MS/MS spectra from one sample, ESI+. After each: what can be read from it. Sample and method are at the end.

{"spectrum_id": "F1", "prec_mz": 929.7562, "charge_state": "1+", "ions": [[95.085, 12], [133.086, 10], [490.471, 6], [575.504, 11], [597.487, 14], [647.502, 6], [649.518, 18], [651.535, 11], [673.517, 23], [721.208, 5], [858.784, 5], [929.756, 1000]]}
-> Best ion formula, uncertain: C59H102NaO6+. Observed at 733 s. Collision energy 35.
Fragment ions: m/z 95.085 C7H11+; m/z 575.504 C37H67O4+; m/z 597.487 C39H65O4+; m/z 651.535 C43H71O4+; m/z 673.517 C43H70NaO4+; m/z 929.756 C59H102NaO6+ precursor

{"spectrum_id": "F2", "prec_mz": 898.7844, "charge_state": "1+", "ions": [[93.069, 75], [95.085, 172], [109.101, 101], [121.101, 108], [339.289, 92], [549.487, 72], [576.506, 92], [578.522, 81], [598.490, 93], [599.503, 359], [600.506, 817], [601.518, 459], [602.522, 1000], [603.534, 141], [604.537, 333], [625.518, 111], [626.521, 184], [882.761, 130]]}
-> triacylglycerol; TG 54:5; C57H100O6; [M+NH4]+. Observed at 734 s. Collision energy 35.
Fragment ions: m/z 93.069 C7H9+; m/z 95.085 C7H11+; m/z 109.101 C8H13+; m/z 121.101 C9H13+; m/z 339.289 C21H39O3+; m/z 549.487 C35H65O4+; m/z 599.503 C39H67O4+; m/z 601.518 C39H69O4+; m/z 603.534 C39H71O4+; m/z 625.518 C41H69O4+; m/z 882.761 C57H102O6+•

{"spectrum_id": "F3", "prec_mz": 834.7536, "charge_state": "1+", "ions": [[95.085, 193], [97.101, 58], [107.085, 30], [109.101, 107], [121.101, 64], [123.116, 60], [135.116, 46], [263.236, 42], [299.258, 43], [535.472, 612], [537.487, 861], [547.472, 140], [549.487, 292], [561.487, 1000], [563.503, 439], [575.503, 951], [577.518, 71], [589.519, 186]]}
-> triacylglycerol; TG 49:2; C52H96O6; [M+NH4]+. Observed at 735 s. Collision energy 35.
Fragment ions: m/z 95.085 C7H11+; m/z 97.101 C7H13+; m/z 109.101 C8H13+; m/z 121.101 C9H13+; m/z 123.116 C9H15+; m/z 135.116 C10H15+; m/z 263.236 C18H31O+; m/z 299.258 C18H35O3+; m/z 535.472 C34H63O4+; m/z 537.487 C34H65O4+; m/z 547.472 C35H63O4+; m/z 549.487 C35H65O4+; m/z 561.487 C36H65O4+; m/z 563.503 C36H67O4+; m/z 575.503 C37H67O4+; m/z 577.518 C37H69O4+; m/z 589.519 C38H69O4+

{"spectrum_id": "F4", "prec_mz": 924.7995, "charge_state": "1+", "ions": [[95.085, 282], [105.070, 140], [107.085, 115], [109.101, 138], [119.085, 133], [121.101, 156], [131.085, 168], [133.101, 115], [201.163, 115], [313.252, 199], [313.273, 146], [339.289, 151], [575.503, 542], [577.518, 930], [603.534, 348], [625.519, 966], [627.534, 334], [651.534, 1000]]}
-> triacylglycerol; TG 56:6; C59H102O6; [M+NH4]+. Observed at 736 s. Collision energy 35.
Fragment ions: m/z 95.085 C7H11+; m/z 105.070 C8H9+; m/z 107.085 C8H11+; m/z 109.101 C8H13+; m/z 119.085 C9H11+; m/z 121.101 C9H13+; m/z 131.085 C10H11+; m/z 201.163 C15H21+; m/z 313.252 C22H33O+; m/z 313.273 C19H37O3+; m/z 339.289 C21H39O3+; m/z 575.503 C37H67O4+; m/z 577.518 C37H69O4+; m/z 603.534 C39H71O4+; m/z 625.519 C41H69O4+; m/z 627.534 C41H71O4+; m/z 651.534 C43H71O4+

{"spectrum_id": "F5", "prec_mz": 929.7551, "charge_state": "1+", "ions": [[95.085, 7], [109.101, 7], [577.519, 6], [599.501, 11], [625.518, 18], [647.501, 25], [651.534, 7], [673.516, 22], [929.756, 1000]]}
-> Ion C59H102NaO6+, likely [M+Na]+ of C59H102O6; structure open. Estimated probability 0.98. Observed at 736 s. Collision energy 35.
Fragment ions: m/z 95.085 C7H11+; m/z 109.101 C8H13+; m/z 577.519 C37H69O4+; m/z 625.518 C41H69O4+; m/z 651.534 C43H71O4+; m/z 673.516 C43H70NaO4+; m/z 929.756 C59H102NaO6+ precursor

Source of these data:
Instrument: Obitrap ID-X Tribrid
Sample metadata: run type: pooled QC; method: reversed-phase C18, positive ESI, lipidomics; material: Bone
Data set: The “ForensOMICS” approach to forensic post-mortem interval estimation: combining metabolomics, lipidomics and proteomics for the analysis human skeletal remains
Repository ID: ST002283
